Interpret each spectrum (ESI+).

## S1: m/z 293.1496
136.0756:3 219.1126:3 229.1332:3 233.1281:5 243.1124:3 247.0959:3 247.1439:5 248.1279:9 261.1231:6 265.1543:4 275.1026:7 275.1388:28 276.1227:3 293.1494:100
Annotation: Tentative composition C15H21N2O4+. Estimated probability 0.84. Elutes at 2.9 min.
Peaks: m/z 136.0756 C8H10NO+ | m/z 219.1126 C12H15N2O2+ | m/z 229.1332 C14H17N2O+ | m/z 233.1281 C13H17N2O2+ | m/z 243.1124 C14H15N2O2+ | m/z 247.0959 C14H15O4+ | m/z 247.1439 C14H19N2O2+ | m/z 248.1279 C14H18NO3+ | m/z 261.1231 C14H17N2O3+ | m/z 265.1543 C14H21N2O3+ | m/z 275.1388 C15H19N2O3+ | m/z 276.1227 C15H18NO4+ | m/z 293.1494 C15H21N2O4+ precursor

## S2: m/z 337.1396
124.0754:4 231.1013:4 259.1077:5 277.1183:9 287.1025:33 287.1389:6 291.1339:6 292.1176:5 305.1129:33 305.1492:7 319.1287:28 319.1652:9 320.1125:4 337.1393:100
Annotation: Composition C16H21N2O6+; not identified further. Estimated probability 0.95. Elutes at 3.0 min.
Peaks: m/z 124.0754 C7H10NO+ | m/z 231.1013 C14H15O3+ | m/z 259.1077 C14H15N2O3+ | m/z 277.1183 C14H17N2O4+ | m/z 287.1025 C15H15N2O4+ | m/z 291.1339 C15H19N2O4+ | m/z 292.1176 C15H18NO5+ | m/z 305.1129 C15H17N2O5+ | m/z 319.1287 C16H19N2O5+ | m/z 320.1125 C16H18NO6+ | m/z 337.1393 C16H21N2O6+ precursor

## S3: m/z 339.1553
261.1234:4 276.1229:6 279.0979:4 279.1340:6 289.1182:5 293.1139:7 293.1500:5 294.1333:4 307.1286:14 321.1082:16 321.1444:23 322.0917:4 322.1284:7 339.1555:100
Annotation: Composition C16H23N2O6+; not identified further. Estimated probability 0.94. Elutes at 2.7 min.
Peaks: m/z 261.1234 C14H17N2O3+ | m/z 276.1229 C15H18NO4+ | m/z 279.0979 C13H15N2O5+ | m/z 279.1340 C14H19N2O4+ | m/z 289.1182 C15H17N2O4+ | m/z 294.1333 C15H20NO5+ | m/z 307.1286 C15H19N2O5+ | m/z 321.1444 C16H21N2O5+ | m/z 322.1284 C16H20NO6+ | m/z 339.1555 C16H23N2O6+ precursor
Ranked candidates for C16H22N2O6 [M+H]+: Pyriferine b, C=C1CCC(OC)C(=O)C1=C(O)C1(C)NC(=O)CCC(N)C(=O)O1 0.13 | not listed 0.87

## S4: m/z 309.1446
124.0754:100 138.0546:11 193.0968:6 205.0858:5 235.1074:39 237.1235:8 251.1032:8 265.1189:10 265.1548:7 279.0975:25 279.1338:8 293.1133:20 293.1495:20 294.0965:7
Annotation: Composition C15H21N2O5+; not identified further. Estimated probability 0.99. Elutes at 2.9 min.
Peaks: m/z 124.0754 C7H10NO+ | m/z 138.0546 C7H8NO2+ | m/z 193.0968 C10H13N2O2+ | m/z 205.0858 C12H13O3+ | m/z 235.1074 C12H15N2O3+ | m/z 237.1235 C12H17N2O3+ | m/z 265.1548 C14H21N2O3+ | m/z 279.0975 C13H15N2O5+ | m/z 279.1338 C14H19N2O4+ | m/z 293.1133 C14H17N2O5+

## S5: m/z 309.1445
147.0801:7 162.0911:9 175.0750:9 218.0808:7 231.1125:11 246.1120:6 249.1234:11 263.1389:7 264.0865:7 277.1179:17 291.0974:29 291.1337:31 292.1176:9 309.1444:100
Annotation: Composition C15H21N2O5+; not identified further. Estimated probability 1.00. Elutes at 3.0 min.
Peaks: m/z 147.0801 C10H11O+ | m/z 162.0911 C10H12NO+ | m/z 175.0750 C11H11O2+ | m/z 218.0808 C12H12NO3+ | m/z 231.1125 C13H15N2O2+ | m/z 246.1120 C14H16NO3+ | m/z 249.1234 C13H17N2O3+ | m/z 263.1389 C14H19N2O3+ | m/z 264.0865 C13H14NO5+ | m/z 277.1179 C14H17N2O4+ | m/z 291.1337 C15H19N2O4+ | m/z 292.1176 C15H18NO5+ | m/z 309.1444 C15H21N2O5+ precursor

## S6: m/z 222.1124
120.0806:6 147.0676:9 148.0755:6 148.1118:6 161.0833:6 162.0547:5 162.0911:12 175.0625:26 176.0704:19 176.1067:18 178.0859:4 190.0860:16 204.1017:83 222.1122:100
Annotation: Likely formula C12H15NO3 ([M+H]+, ion C12H16NO3+). Estimated probability 0.91. Elutes at 2.9 min.
Peaks: m/z 120.0806 C8H10N+ | m/z 147.0676 C9H9NO+• | m/z 148.0755 C9H10NO+ | m/z 148.1118 C10H14N+ | m/z 162.0547 C9H8NO2+ | m/z 162.0911 C10H12NO+ | m/z 175.0625 C10H9NO2+• | m/z 176.0704 C10H10NO2+ | m/z 176.1067 C11H14NO+ | m/z 178.0859 C10H12NO2+ | m/z 190.0860 C11H12NO2+ | m/z 204.1017 C12H14NO2+ | m/z 222.1122 C12H16NO3+ precursor

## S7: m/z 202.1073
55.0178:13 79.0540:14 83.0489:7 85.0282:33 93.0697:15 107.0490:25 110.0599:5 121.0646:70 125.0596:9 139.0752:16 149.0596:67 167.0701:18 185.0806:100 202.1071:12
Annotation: Composition C9H16NO4+; not identified further. Estimated probability 1.00. Elutes at 2.8 min.
Peaks: m/z 55.0178 C3H3O+ | m/z 79.0540 C6H7+ | m/z 83.0489 C5H7O+ | m/z 85.0282 C4H5O2+ | m/z 93.0697 C7H9+ | m/z 107.0490 C7H7O+ | m/z 121.0646 C8H9O+ | m/z 125.0596 C7H9O2+ | m/z 139.0752 C8H11O2+ | m/z 149.0596 C9H9O2+ | m/z 167.0701 C9H11O3+ | m/z 185.0806 C9H13O4+ | m/z 202.1071 C9H16NO4+ precursor

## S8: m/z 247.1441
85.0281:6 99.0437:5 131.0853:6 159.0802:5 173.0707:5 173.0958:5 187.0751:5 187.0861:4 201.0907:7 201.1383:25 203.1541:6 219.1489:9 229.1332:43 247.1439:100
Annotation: Composition C14H19N2O2+; not identified further. Estimated probability 0.98. Elutes at 2.9 min.
Peaks: m/z 85.0281 C4H5O2+ | m/z 99.0437 C5H7O2+ | m/z 131.0853 C10H11+ | m/z 159.0802 C11H11O+ | m/z 173.0707 C10H9N2O+ | m/z 173.0958 C12H13O+ | m/z 187.0751 C12H11O2+ | m/z 187.0861 C11H11N2O+ | m/z 201.0907 C13H13O2+ | m/z 201.1383 C13H17N2+ | m/z 203.1541 C13H19N2+ | m/z 219.1489 C13H19N2O+ | m/z 229.1332 C14H17N2O+ | m/z 247.1439 C14H19N2O2+ precursor

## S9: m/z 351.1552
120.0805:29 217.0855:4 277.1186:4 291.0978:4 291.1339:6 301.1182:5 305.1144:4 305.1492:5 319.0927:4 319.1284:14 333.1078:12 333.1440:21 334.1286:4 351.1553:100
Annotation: Composition C17H23N2O6+; not identified further. Estimated probability 0.98. Elutes at 3.0 min.
Peaks: m/z 120.0805 C8H10N+ | m/z 217.0855 C13H13O3+ | m/z 277.1186 C14H17N2O4+ | m/z 291.0978 C14H15N2O5+ | m/z 291.1339 C15H19N2O4+ | m/z 301.1182 C16H17N2O4+ | m/z 305.1492 C16H21N2O4+ | m/z 319.1284 C16H19N2O5+ | m/z 333.1440 C17H21N2O5+ | m/z 334.1286 C17H20NO6+ | m/z 351.1553 C17H23N2O6+ precursor

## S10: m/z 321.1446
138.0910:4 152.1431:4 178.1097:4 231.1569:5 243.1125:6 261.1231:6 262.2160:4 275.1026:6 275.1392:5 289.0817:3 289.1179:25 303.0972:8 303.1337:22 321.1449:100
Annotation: Composition C16H21N2O5+; not identified further. Estimated probability 0.99. Elutes at 2.6 min.
Peaks: m/z 138.0910 C8H12NO+ | m/z 152.1431 C10H18N+ | m/z 178.1097 C10H14N2O+• | m/z 243.1125 C14H15N2O2+ | m/z 261.1231 C14H17N2O3+ | m/z 275.1026 C14H15N2O4+ | m/z 275.1392 C15H19N2O3+ | m/z 289.1179 C15H17N2O4+ | m/z 303.1337 C16H19N2O4+ | m/z 321.1449 C16H21N2O5+ precursor

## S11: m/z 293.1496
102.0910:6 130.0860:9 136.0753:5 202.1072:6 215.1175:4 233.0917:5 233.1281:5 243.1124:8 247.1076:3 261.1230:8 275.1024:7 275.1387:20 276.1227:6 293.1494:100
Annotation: Composition C15H21N2O4+; not identified further. Possibly formed in the source. Estimated probability 0.99. Elutes at 2.7 min.
Peaks: m/z 102.0910 C5H12NO+ | m/z 130.0860 C6H12NO2+ | m/z 136.0753 C8H10NO+ | m/z 202.1072 C9H16NO4+ | m/z 215.1175 C13H15N2O+ | m/z 233.0917 C12H13N2O3+ | m/z 233.1281 C13H17N2O2+ | m/z 243.1124 C14H15N2O2+ | m/z 247.1076 C13H15N2O3+ | m/z 261.1230 C14H17N2O3+ | m/z 275.1387 C15H19N2O3+ | m/z 276.1227 C15H18NO4+ | m/z 293.1494 C15H21N2O4+ precursor

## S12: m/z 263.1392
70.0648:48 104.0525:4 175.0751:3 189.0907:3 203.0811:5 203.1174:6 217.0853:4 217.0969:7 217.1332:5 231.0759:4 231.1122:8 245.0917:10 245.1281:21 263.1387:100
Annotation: Composition C14H19N2O3+; not identified further. Class: Carboxylic acids and derivatives. Estimated probability 1.00. Elutes at 2.6 min.
Peaks: m/z 70.0648 C4H8N+ | m/z 175.0751 C11H11O2+ | m/z 189.0907 C12H13O2+ | m/z 203.0811 C11H11N2O2+ | m/z 203.1174 C12H15N2O+ | m/z 217.0853 C13H13O3+ | m/z 217.0969 C12H13N2O2+ | m/z 217.1332 C13H17N2O+ | m/z 231.1122 C13H15N2O2+ | m/z 245.1281 C14H17N2O2+ | m/z 263.1387 C14H19N2O3+ precursor

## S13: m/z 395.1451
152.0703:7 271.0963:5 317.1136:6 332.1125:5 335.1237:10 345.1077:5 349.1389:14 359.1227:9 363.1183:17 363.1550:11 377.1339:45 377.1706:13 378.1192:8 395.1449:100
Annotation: Tentative composition C18H23N2O8+. Estimated probability 0.88. Elutes at 2.9 min.
Peaks: m/z 152.0703 C8H10NO2+ | m/z 271.0963 C16H15O4+ | m/z 332.1125 C17H18NO6+ | m/z 335.1237 C16H19N2O6+ | m/z 345.1077 C17H17N2O6+ | m/z 349.1389 C17H21N2O6+ | m/z 359.1227 C18H19N2O6+ | m/z 363.1183 C17H19N2O7+ | m/z 377.1339 C18H21N2O7+ | m/z 395.1449 C18H23N2O8+ precursor

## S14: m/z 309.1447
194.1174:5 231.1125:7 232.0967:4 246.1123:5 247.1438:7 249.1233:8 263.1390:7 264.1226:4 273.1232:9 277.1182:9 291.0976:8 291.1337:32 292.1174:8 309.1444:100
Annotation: Composition C15H21N2O5+; not identified further. Estimated probability 1.00. Elutes at 2.8 min.
Peaks: m/z 194.1174 C11H16NO2+ | m/z 231.1125 C13H15N2O2+ | m/z 232.0967 C13H14NO3+ | m/z 246.1123 C14H16NO3+ | m/z 247.1438 C14H19N2O2+ | m/z 249.1233 C13H17N2O3+ | m/z 263.1390 C14H19N2O3+ | m/z 264.1226 C14H18NO4+ | m/z 273.1232 C15H17N2O3+ | m/z 277.1182 C14H17N2O4+ | m/z 291.1337 C15H19N2O4+ | m/z 292.1174 C15H18NO5+ | m/z 309.1444 C15H21N2O5+ precursor

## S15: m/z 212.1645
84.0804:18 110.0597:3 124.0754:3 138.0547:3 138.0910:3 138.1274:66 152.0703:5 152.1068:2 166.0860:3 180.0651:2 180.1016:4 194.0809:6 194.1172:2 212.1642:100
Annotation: Composition C12H22NO2+; not identified further. Estimated probability 1.00. Elutes at 2.7 min.
Peaks: m/z 84.0804 C5H10N+ | m/z 110.0597 C6H8NO+ | m/z 124.0754 C7H10NO+ | m/z 138.0910 C8H12NO+ | m/z 138.1274 C9H16N+ | m/z 212.1642 C12H22NO2+ precursor

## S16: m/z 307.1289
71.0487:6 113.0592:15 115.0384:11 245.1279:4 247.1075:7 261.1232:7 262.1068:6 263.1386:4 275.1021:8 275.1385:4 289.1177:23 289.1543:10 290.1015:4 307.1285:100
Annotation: Composition C15H19N2O5+; not identified further. Possibly formed in the source. Estimated probability 0.98. Elutes at 2.7 min.
Peaks: m/z 71.0487 C4H7O+ | m/z 113.0592 C6H9O2+ | m/z 115.0384 C5H7O3+ | m/z 245.1279 C14H17N2O2+ | m/z 247.1075 C13H15N2O3+ | m/z 261.1232 C14H17N2O3+ | m/z 262.1068 C14H16NO4+ | m/z 263.1386 C14H19N2O3+ | m/z 275.1021 C14H15N2O4+ | m/z 289.1177 C15H17N2O4+ | m/z 290.1015 C15H16NO5+ | m/z 307.1285 C15H19N2O5+ precursor

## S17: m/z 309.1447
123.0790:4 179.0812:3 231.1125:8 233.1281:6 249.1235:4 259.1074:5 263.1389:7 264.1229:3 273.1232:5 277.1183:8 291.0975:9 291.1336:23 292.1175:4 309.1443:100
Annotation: Composition C15H21N2O5+; not identified further. Estimated probability 1.00. Elutes at 2.7 min.
Peaks: m/z 179.0812 C9H11N2O2+ | m/z 231.1125 C13H15N2O2+ | m/z 233.1281 C13H17N2O2+ | m/z 249.1235 C13H17N2O3+ | m/z 259.1074 C14H15N2O3+ | m/z 263.1389 C14H19N2O3+ | m/z 264.1229 C14H18NO4+ | m/z 273.1232 C15H17N2O3+ | m/z 277.1183 C14H17N2O4+ | m/z 291.1336 C15H19N2O4+ | m/z 292.1175 C15H18NO5+ | m/z 309.1443 C15H21N2O5+ precursor

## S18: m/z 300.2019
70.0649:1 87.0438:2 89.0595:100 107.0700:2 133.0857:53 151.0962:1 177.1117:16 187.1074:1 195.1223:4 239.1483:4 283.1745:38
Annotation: Best structure, with high confidence: Hexaethylene glycol, OCCOCCOCCOCCOCCOCCO (C12H26O7, [M+NH4]+). Class: Organooxygen compounds. Estimated probability 0.95. Elutes at 2.7 min.
Peaks: m/z 89.0595 C4H9O2+ | m/z 133.0857 C6H13O3+ | m/z 283.1745 C12H27O7+
Ranked candidates for C12H26O7 [M+NH4]+: Hexaethylene glycol, OCCOCCOCCOCCOCCOCCO 0.95 | not listed 0.05

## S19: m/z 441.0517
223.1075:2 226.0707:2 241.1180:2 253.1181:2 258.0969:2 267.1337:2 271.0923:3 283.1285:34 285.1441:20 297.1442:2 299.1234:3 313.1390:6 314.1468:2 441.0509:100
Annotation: Not annotated. Elutes at 2.9 min.

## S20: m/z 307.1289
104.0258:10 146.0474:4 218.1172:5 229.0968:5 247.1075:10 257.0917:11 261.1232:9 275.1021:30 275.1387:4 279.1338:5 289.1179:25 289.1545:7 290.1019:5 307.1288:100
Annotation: Composition C15H19N2O5+; not identified further. Estimated probability 1.00. Elutes at 2.8 min.
Peaks: m/z 104.0258 C7H4O+• | m/z 146.0474 C8H6N2O+• | m/z 218.1172 C13H16NO2+ | m/z 229.0968 C13H13N2O2+ | m/z 247.1075 C13H15N2O3+ | m/z 257.0917 C14H13N2O3+ | m/z 261.1232 C14H17N2O3+ | m/z 275.1021 C14H15N2O4+ | m/z 279.1338 C14H19N2O4+ | m/z 289.1179 C15H17N2O4+ | m/z 290.1019 C15H16NO5+ | m/z 307.1288 C15H19N2O5+ precursor

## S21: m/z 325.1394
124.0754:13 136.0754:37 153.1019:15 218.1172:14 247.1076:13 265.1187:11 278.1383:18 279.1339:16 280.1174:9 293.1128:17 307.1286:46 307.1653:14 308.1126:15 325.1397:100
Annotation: Composition C15H21N2O6+; not identified further. Estimated probability 0.99. Elutes at 2.7 min.
Peaks: m/z 124.0754 C7H10NO+ | m/z 136.0754 C8H10NO+ | m/z 153.1019 C8H13N2O+ | m/z 218.1172 C13H16NO2+ | m/z 247.1076 C13H15N2O3+ | m/z 279.1339 C14H19N2O4+ | m/z 280.1174 C14H18NO5+ | m/z 293.1128 C14H17N2O5+ | m/z 307.1286 C15H19N2O5+ | m/z 308.1126 C15H18NO6+ | m/z 325.1397 C15H21N2O6+ precursor

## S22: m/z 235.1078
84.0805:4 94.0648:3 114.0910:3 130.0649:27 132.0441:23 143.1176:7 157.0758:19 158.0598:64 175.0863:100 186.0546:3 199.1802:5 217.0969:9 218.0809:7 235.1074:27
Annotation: Composition C12H15N2O3+; not identified further. Estimated probability 1.00. Elutes at 2.6 min.
Peaks: m/z 130.0649 C9H8N+ | m/z 132.0441 C8H6NO+ | m/z 157.0758 C10H9N2+ | m/z 158.0598 C10H8NO+ | m/z 175.0863 C10H11N2O+ | m/z 217.0969 C12H13N2O2+ | m/z 218.0809 C12H12NO3+ | m/z 235.1074 C12H15N2O3+ precursor

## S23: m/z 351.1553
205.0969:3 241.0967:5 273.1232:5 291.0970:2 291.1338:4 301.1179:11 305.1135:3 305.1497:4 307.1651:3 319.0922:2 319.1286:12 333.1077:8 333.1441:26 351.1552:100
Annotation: Tentative composition C17H23N2O6+. Estimated probability 0.75. Elutes at 2.7 min.
Peaks: m/z 205.0969 C11H13N2O2+ | m/z 241.0967 C14H13N2O2+ | m/z 273.1232 C15H17N2O3+ | m/z 291.0970 C14H15N2O5+ | m/z 291.1338 C15H19N2O4+ | m/z 301.1179 C16H17N2O4+ | m/z 305.1135 C15H17N2O5+ | m/z 305.1497 C16H21N2O4+ | m/z 307.1651 C16H23N2O4+ | m/z 319.1286 C16H19N2O5+ | m/z 333.1441 C17H21N2O5+ | m/z 351.1552 C17H23N2O6+ precursor

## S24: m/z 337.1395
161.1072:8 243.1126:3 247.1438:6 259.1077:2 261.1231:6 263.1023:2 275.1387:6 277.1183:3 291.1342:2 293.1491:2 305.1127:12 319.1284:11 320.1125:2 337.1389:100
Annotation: Composition C16H21N2O6+; not identified further. Estimated probability 1.00. Elutes at 2.8 min.
Peaks: m/z 161.1072 C10H13N2+ | m/z 243.1126 C14H15N2O2+ | m/z 247.1438 C14H19N2O2+ | m/z 259.1077 C14H15N2O3+ | m/z 261.1231 C14H17N2O3+ | m/z 263.1023 C13H15N2O4+ | m/z 275.1387 C15H19N2O3+ | m/z 277.1183 C14H17N2O4+ | m/z 291.1342 C15H19N2O4+ | m/z 293.1491 C15H21N2O4+ | m/z 305.1127 C15H17N2O5+ | m/z 319.1284 C16H19N2O5+ | m/z 320.1125 C16H18NO6+ | m/z 337.1389 C16H21N2O6+ precursor

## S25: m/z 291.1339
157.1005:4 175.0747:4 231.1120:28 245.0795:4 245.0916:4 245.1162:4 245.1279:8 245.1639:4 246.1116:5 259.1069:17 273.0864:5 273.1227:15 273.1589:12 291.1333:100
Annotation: Composition C15H19N2O4+; not identified further. Estimated probability 0.99. Elutes at 2.8 min.
Peaks: m/z 157.1005 C12H13+ | m/z 175.0747 C11H11O2+ | m/z 231.1120 C13H15N2O2+ | m/z 245.0795 C14H13O4+ | m/z 245.0916 C13H13N2O3+ | m/z 245.1279 C14H17N2O2+ | m/z 246.1116 C14H16NO3+ | m/z 259.1069 C14H15N2O3+ | m/z 273.1227 C15H17N2O3+ | m/z 291.1333 C15H19N2O4+ precursor

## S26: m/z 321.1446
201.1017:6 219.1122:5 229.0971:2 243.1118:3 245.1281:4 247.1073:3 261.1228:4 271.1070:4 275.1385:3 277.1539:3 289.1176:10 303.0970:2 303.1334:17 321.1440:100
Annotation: Composition C16H21N2O5+; not identified further. Estimated probability 0.99. Elutes at 2.7 min.
Peaks: m/z 201.1017 C12H13N2O+ | m/z 219.1122 C12H15N2O2+ | m/z 229.0971 C13H13N2O2+ | m/z 243.1118 C14H15N2O2+ | m/z 245.1281 C14H17N2O2+ | m/z 247.1073 C13H15N2O3+ | m/z 261.1228 C14H17N2O3+ | m/z 271.1070 C15H15N2O3+ | m/z 275.1385 C15H19N2O3+ | m/z 277.1539 C15H21N2O3+ | m/z 289.1176 C15H17N2O4+ | m/z 303.1334 C16H19N2O4+ | m/z 321.1440 C16H21N2O5+ precursor

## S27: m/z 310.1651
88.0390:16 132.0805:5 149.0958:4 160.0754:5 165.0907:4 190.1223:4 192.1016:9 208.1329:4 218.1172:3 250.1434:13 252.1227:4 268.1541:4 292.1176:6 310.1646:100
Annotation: Composition C16H24NO5+; not identified further. Estimated probability 1.00. Elutes at 2.9 min.
Peaks: m/z 88.0390 C3H6NO2+ | m/z 132.0805 C9H10N+ | m/z 149.0958 C10H13O+ | m/z 160.0754 C10H10NO+ | m/z 165.0907 C10H13O2+ | m/z 190.1223 C12H16NO+ | m/z 192.1016 C11H14NO2+ | m/z 208.1329 C12H18NO2+ | m/z 218.1172 C13H16NO2+ | m/z 250.1434 C14H20NO3+ | m/z 252.1227 C13H18NO4+ | m/z 268.1541 C14H22NO4+ | m/z 310.1646 C16H24NO5+ precursor

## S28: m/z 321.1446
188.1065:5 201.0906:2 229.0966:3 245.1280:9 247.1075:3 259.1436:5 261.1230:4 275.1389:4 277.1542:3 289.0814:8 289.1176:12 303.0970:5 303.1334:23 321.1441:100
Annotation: Composition C16H21N2O5+; not identified further. Estimated probability 1.00. Elutes at 2.8 min.
Peaks: m/z 188.1065 C12H14NO+ | m/z 201.0906 C13H13O2+ | m/z 229.0966 C13H13N2O2+ | m/z 245.1280 C14H17N2O2+ | m/z 247.1075 C13H15N2O3+ | m/z 259.1436 C15H19N2O2+ | m/z 261.1230 C14H17N2O3+ | m/z 275.1389 C15H19N2O3+ | m/z 277.1542 C15H21N2O3+ | m/z 289.1176 C15H17N2O4+ | m/z 303.1334 C16H19N2O4+ | m/z 321.1441 C16H21N2O5+ precursor

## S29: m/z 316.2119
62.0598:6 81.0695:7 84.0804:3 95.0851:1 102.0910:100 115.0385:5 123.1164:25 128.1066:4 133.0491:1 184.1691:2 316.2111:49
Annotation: Likely formula C16H29NO5 ([M+H]+, ion C16H30NO5+). Class: Fatty Acyls. Estimated probability 0.91. Elutes at 2.9 min.
Peaks: m/z 62.0598 C2H8NO+ | m/z 81.0695 C6H9+ | m/z 102.0910 C5H12NO+ | m/z 115.0385 C5H7O3+ | m/z 123.1164 C9H15+ | m/z 128.1066 C7H14NO+ | m/z 316.2111 C16H30NO5+ precursor
Ranked candidates for C16H29NO5 [M+H]+: COC(=O)CCC(=O)OCCN1C(C)(C)CC(O)CC1(C)C 0.11 | CC1(C)CC(OC(=O)CCCC(=O)O)CC(C)(C)N1CCO (in silico) 0.03 | COC(=O)CCC(=O)OC1CC(C)(C)N(CCO)C(C)(C)C1 (in silico) 0.03 | not listed 0.83

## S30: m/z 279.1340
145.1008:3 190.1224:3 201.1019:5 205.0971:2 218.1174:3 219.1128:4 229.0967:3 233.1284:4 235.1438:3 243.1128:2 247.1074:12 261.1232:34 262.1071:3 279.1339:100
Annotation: Tentative composition C14H19N2O4+. Estimated probability 0.90. Elutes at 2.7 min.
Peaks: m/z 145.1008 C11H13+ | m/z 190.1224 C12H16NO+ | m/z 201.1019 C12H13N2O+ | m/z 205.0971 C11H13N2O2+ | m/z 218.1174 C13H16NO2+ | m/z 219.1128 C12H15N2O2+ | m/z 229.0967 C13H13N2O2+ | m/z 233.1284 C13H17N2O2+ | m/z 235.1438 C13H19N2O2+ | m/z 243.1128 C14H15N2O2+ | m/z 247.1074 C13H15N2O3+ | m/z 261.1232 C14H17N2O3+ | m/z 262.1071 C14H16NO4+ | m/z 279.1339 C14H19N2O4+ precursor

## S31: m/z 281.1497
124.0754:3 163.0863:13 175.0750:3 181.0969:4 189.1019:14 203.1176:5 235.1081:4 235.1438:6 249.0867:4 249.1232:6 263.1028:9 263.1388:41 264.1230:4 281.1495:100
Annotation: Composition C14H21N2O4+; not identified further. Estimated probability 0.99. Elutes at 2.7 min.
Peaks: m/z 124.0754 C7H10NO+ | m/z 163.0863 C9H11N2O+ | m/z 175.0750 C11H11O2+ | m/z 181.0969 C9H13N2O2+ | m/z 189.1019 C11H13N2O+ | m/z 203.1176 C12H15N2O+ | m/z 235.1081 C12H15N2O3+ | m/z 235.1438 C13H19N2O2+ | m/z 249.1232 C13H17N2O3+ | m/z 263.1388 C14H19N2O3+ | m/z 264.1230 C14H18NO4+ | m/z 281.1495 C14H21N2O4+ precursor

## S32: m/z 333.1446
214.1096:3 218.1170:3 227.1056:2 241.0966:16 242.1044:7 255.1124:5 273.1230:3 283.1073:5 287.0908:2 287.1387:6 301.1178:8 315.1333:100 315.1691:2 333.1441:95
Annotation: Composition C17H21N2O5+; not identified further. Estimated probability 1.00. Elutes at 2.8 min.
Peaks: m/z 241.0966 C14H13N2O2+ | m/z 255.1124 C15H15N2O2+ | m/z 283.1073 C16H15N2O3+ | m/z 287.1387 C16H19N2O3+ | m/z 301.1178 C16H17N2O4+ | m/z 315.1333 C17H19N2O4+ | m/z 333.1441 C17H21N2O5+ precursor

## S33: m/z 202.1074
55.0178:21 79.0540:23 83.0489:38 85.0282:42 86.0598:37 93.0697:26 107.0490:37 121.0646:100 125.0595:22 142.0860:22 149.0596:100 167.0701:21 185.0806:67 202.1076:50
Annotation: Composition C9H16NO4+; not identified further. Estimated probability 0.97. Elutes at 2.7 min.
Peaks: m/z 55.0178 C3H3O+ | m/z 79.0540 C6H7+ | m/z 83.0489 C5H7O+ | m/z 85.0282 C4H5O2+ | m/z 86.0598 C4H8NO+ | m/z 93.0697 C7H9+ | m/z 107.0490 C7H7O+ | m/z 121.0646 C8H9O+ | m/z 125.0595 C7H9O2+ | m/z 142.0860 C7H12NO2+ | m/z 149.0596 C9H9O2+ | m/z 167.0701 C9H11O3+ | m/z 185.0806 C9H13O4+ | m/z 202.1076 C9H16NO4+ precursor

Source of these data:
MS platform: Orbitrap Fusion Lumos
Method: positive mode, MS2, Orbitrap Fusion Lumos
Material: marine dissolved organic matter
Data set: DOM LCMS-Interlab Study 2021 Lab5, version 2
